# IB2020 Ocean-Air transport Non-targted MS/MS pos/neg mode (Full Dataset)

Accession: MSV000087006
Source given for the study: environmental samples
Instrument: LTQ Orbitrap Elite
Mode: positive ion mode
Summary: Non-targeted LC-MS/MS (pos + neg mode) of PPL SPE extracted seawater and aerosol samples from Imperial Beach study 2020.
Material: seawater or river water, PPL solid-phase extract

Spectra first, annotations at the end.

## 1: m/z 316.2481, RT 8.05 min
strong (>30%): 99.043 [C5H7O2+] 316.252
medium (5-30%): 257.174 [C14H25O4+] 298.273
## 2: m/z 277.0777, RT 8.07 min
strong (>30%): 277.077 [C19H14Cl+ precursor] 165.069 [C13H9+]
medium (5-30%): 242.108 [C19H14+•] 241.101 [C19H13+] 166.073 199.030 [C13H8Cl+]
weak (<5%): 243.112
## 3: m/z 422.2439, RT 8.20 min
strong (>30%): 422.242 [C25H32N3O3+ precursor] 297.159 [C18H21N2O2+] 404.231 [C25H30N3O2+] 362.221 [C23H28N3O+]
medium (5-30%): 279.148 [C18H19N2O+] 166.085 [C9H12NO2+] 237.138 [C16H17N2+] 126.091 [C7H12NO+]
## 4: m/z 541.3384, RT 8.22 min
strong (>30%): 416.253 [C23H34N3O4+] 342.216 [C20H28N3O2+] 384.227 [C22H30N3O3+] 402.237 [C22H32N3O4+]
medium (5-30%): 370.211 [C21H28N3O3+] 467.299 [C27H39N4O3+] 454.269 [C26H36N3O4+] 328.200 [C19H26N3O2+]
weak (<5%): 150.091 [C9H12NO+] 404.194
## 5: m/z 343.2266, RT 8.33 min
strong (>30%): 121.064 [C8H9O+] 343.225 [C22H31O3+ precursor] 269.189 [C19H25O+]
medium (5-30%): 135.116 [C10H15+] 106.086 325.215 [C22H29O2+] 240.232 88.075 297.220 [C21H29O+] 282.250
## 6: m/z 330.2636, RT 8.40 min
strong (>30%): 330.263 [C18H36NO4+ precursor] 270.242 [C16H32NO2+]
medium (5-30%): 271.245 116.070 [C5H10NO2+]
## 7: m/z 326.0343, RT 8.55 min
strong (>30%): 231.044 [C13H10ClNO+•] 266.013 [C13H10Cl2NO+]
medium (5-30%): 230.036 [C13H9ClNO+] 294.007 [C14H10Cl2NO2+]
## 8: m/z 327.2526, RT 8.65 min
strong (>30%): 295.226 [C18H31O3+] 277.215 [C18H29O2+] 141.127 [C9H17O+]
medium (5-30%): 169.122 [C10H17O2+] 99.080 [C6H11O+] 89.059 133.085 163.111 [C11H15O+] 71.084 259.205 [C18H27O+]
## 9: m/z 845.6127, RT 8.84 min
strong (>30%): 369.277 [C25H37O2+]
medium (5-30%): 387.288 [C25H39O3+] 337.251 [C24H33O+] 214.252 319.240 [C24H31+] 373.203 579.457 [C35H63O6+] 437.187 240.268 491.407 [C31H55O4+]
## 10: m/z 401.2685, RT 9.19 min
strong (>30%): 383.257 [C25H35O3+]
medium (5-30%): 325.215 [C22H29O2+] 384.260 155.085 [C12H11+] 383.323 351.231 [C24H31O2+] 173.095 [C12H13O+] 333.220 [C24H29O+] 365.246 [C25H33O2+]
weak (<5%): 209.132 [C16H17+]
## 11: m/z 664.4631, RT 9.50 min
strong (>30%): 133.085 [C6H13O3+] 277.215 [C18H29O2+] 89.059 [C4H9O2+] 233.189 [C16H25O+] 165.090 [C10H13O2+]
medium (5-30%): 177.112 [C8H17O4+] 147.080 [C10H11O+] 121.064 [C8H9O+] 87.043 [C4H7O2+] 209.115 [C12H17O3+]
## 12: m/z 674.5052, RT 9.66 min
strong (>30%): 71.085 [C5H11+] 133.085 [C6H13O3+] 89.059 [C4H9O2+] 117.090 [C6H13O2+]
medium (5-30%): 145.086 [C7H13O3+] 57.069 [C4H9+] 73.064 [C4H9O+] 59.049 [C3H7O+] 113.131 [C8H17+] 177.111 [C8H17O4+]
## 13: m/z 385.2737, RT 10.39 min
strong (>30%): 385.270 [C25H37O3+ precursor] 249.184 [C16H25O2+]
medium (5-30%): 353.246 [C24H33O2+] 217.158 [C15H21O+] 335.236 [C24H31O+] 161.095 [C11H13O+] 175.111 [C12H15O+]
weak (<5%): 199.147 [C15H19+] 367.259 115.075
## 14: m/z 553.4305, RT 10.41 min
strong (>30%): 89.059 [C4H9O2+] 133.085 [C6H13O3+]
medium (5-30%): 71.085 [C5H11+] 85.101 [C6H13+] 177.111 [C8H17O4+] 57.070 [C4H9+] 107.070 [C4H11O3+] 87.044 [C4H7O2+] 117.091 [C6H13O2+]
weak (<5%): 97.101 [C7H13+]
## 15: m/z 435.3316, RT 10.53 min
strong (>30%): 117.054 [C5H9O3+] 355.281
medium (5-30%): 89.059 [C4H9O2+] 85.101 [C6H13+] 435.329 [C23H47O7+ precursor] 71.085 [C5H11+] 133.085 [C6H13O3+] 59.049 [C3H7O+] 103.075 [C5H11O2+]
weak (<5%): 161.081 [C7H13O4+]
## 16: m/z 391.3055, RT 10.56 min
strong (>30%): 117.054 [C5H9O3+]
medium (5-30%): 89.059 71.085 [C5H11+] 85.101 [C6H13+] 133.085 57.069 [C4H9+] 195.122 [C8H19O5+] 59.049 163.096
weak (<5%): 87.043 [C4H7O2+]
## 17: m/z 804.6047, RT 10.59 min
strong (>30%): 89.059 [C4H9O2+] 133.085 [C6H13O3+]
medium (5-30%): 177.111 [C8H17O4+] 85.101 [C6H13+] 87.044 [C4H7O2+] 117.090 [C6H13O2+] 131.070 [C6H11O3+]
weak (<5%): 107.070 [C4H11O3+] 97.101 [C7H13+] 71.085
## 18: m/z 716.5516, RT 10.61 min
strong (>30%): 89.059 [C4H9O2+] 133.085 [C6H13O3+]
medium (5-30%): 177.111 [C8H17O4+] 85.101 [C6H13+] 71.085 [C5H11+] 57.070 [C4H9+] 87.043 [C4H7O2+] 117.090 [C6H13O2+] 107.070 [C4H11O3+] 131.069 [C6H11O3+]
## 19: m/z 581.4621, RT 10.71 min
strong (>30%): 71.085 [C5H11+] 59.049 [C3H7O+] 117.090 [C6H13O2+] 57.069 [C4H9+]
medium (5-30%): 113.131 [C8H17+] 97.100 [C7H13+] 83.085 [C6H11+] 528.446
weak (<5%): 495.704 477.720
## 20: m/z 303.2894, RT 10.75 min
strong (>30%): 89.059 107.070 [C4H11O3+] 71.085 [C5H11+] 85.101 [C6H13+]
medium (5-30%): 57.069 [C4H9+] 285.148 285.185 285.219 117.054 121.100 [C9H13+]
## 21: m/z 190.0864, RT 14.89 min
strong (>30%): 130.064 [C9H8N+] 190.088
medium (5-30%): 162.089
weak (<5%): 166.942

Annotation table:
1 (316.2481): Composition C17H34NO4+; not identified further.
2 (277.0777): Composition C19H14Cl+; not identified further. Estimated probability 0.97.
3 (422.2439): Composition C25H32N3O3+; not identified further.
4 (541.3384): Likely formula C30H44N4O5 ([M+H]+, ion C30H45N4O5+).
5 (343.2266): Composition C22H31O3+; not identified further. Estimated probability 1.00.
6 (330.2636): Composition C18H36NO4+; not identified further.
7 (326.0343): Likely formula C15H13Cl2NO3 ([M+H]+, ion C15H14Cl2NO3+). Estimated probability 1.00.
Ranked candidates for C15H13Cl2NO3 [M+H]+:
  8% COC(=O)Cc1ccccc1Nc1c(Cl)cc(O)cc1Cl (in silico)
  4% methyl 2-[2-(2,6-dichloroanilino)-5-hydroxyphenyl]acetate, COC(=O)Cc1cc(O)ccc1Nc1c(Cl)cccc1Cl (in silico)
  4% COC(=O)Cc1ccccc1Nc1c(Cl)ccc(O)c1Cl (in silico)
  84% something else
8 (327.2526): Likely formula C19H34O4 ([M+H]+, ion C19H35O4+).
Ranked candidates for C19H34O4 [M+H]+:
  9% CCCCCC(=O)CCCC(=O)CCCCCCCC(=O)OC (in silico)
  7% methyl 9,12-dioxooctadecanoate, CCCCCCC(=O)CCC(=O)CCCCCCCC(=O)OC
  84% something else
9 (845.6127): Composition C50H85O10+; not identified further.
Ranked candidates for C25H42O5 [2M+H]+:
  30% Cholic Acid, Methyl Ester, COC(=O)CCC(C)C1CCC2C3C(O)CC4CC(O)CCC4(C)C3CC(O)C12C
  70% something else
10 (401.2685): Composition C25H37O4+; not identified further.
11 (664.4631): Likely formula C34H62O11 ([M+NH4]+, ion C34H66NO11+).
Ranked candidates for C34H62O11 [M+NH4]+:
  48% Oxtoxynol-10, CC(C)(C)CC(C)(C)c1ccc(OCCOCCOCCOCCOCCOCCOCCOCCOCCOCCO)cc1
  10% CCCCCCCCc1ccc(OCCOCCOCCOCCOCCOCCOCCOCCOCCOCCO)cc1
  42% something else
12 (674.5052): Likely formula C33H68O12 ([M+NH4]+, ion C33H72NO12+). Class: Organooxygen compounds. Estimated probability 0.92.
Ranked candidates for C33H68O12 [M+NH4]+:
  21% CCCCCCCCOCC(C)OCC(C)OCC(C)OCCOCCOCCOCCOCCOCCOCCOCCO (in silico)
  4% CCCCCCCCCCCOCCOCCOCCOCCOCCOCCOCCOCCOCCOCCOCCO
  75% something else
13 (385.2737): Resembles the [M+H]+ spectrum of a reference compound (CC(CCC(=O)O)C1CCC2C3=CC=C4CC(=O)CCC4(C)C3CCC21C, m/z 371.2581); the precursor differs by +CH2. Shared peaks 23, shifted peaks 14. Ion C25H37O3+, neutral C25H36O3. Reads as one more CH2 (methylated form or homolog). The formula is firmer than the structure.
14 (553.4305): Likely formula C29H60O9 ([M+H]+, ion C29H61O9+).
Ranked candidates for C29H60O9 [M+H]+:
  27% CCCCCCCCCCCCCOCCOCCOCCOCCOCCOCCOCCOCCO
  3% CCCCCCC(C)CCCCCOCCOCCOCCOCCOCCOCCOCCOCCO (in silico)
  70% something else
15 (435.3316): Likely formula C23H46O7 ([M+H]+, ion C23H47O7+). Estimated probability 0.93.
16 (391.3055): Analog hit: Laureth-5 | CCCCCCCCCCCCOCCOCCOCCOCCOCCO | [M+H]+ | delta -16.0313 | -CH4. 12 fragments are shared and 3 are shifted. Formula C21H42O6, [M+H]+. Treat the relationship as a lead only.
17 (804.6047): Likely formula C40H82O14 ([M+NH4]+, ion C40H86NO14+). Class: Organooxygen compounds. Estimated probability 0.93.
Ranked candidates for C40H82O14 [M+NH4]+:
  49% CCCCCCCCCCCCCCOCCOCCOCCOCCOCCOCCOCCOCCOCCOCCOCCOCCOCCO
  51% something else
18 (716.5516): Likely formula C36H74O12 ([M+NH4]+, ion C36H78NO12+).
Ranked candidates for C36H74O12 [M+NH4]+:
  56% CCCCCCCCCCCCCCOCCOCCOCCOCCOCCOCCOCCOCCOCCOCCOCCO
  44% something else
19 (581.4621): Composition C31H65O9+; not identified further. Another ion of the same compound would help confirm this. Estimated probability 0.91.
20 (303.2894): Likely formula C18H38O3 ([M+H]+, ion C18H39O3+). Estimated probability 0.95.
Ranked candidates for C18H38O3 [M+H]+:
  22% 2-(2-tetradecoxyethoxy)ethanol, CCCCCCCCCCCCCCOCCOCCO
  78% something else
21 (190.0864): Likely formula C11H11NO2 ([M+H]+, ion C11H12NO2+).
Ranked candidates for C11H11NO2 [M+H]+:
  20% Indole-3-propionic acid, O=C(O)CCc1c[nH]c2ccccc12
  80% something else
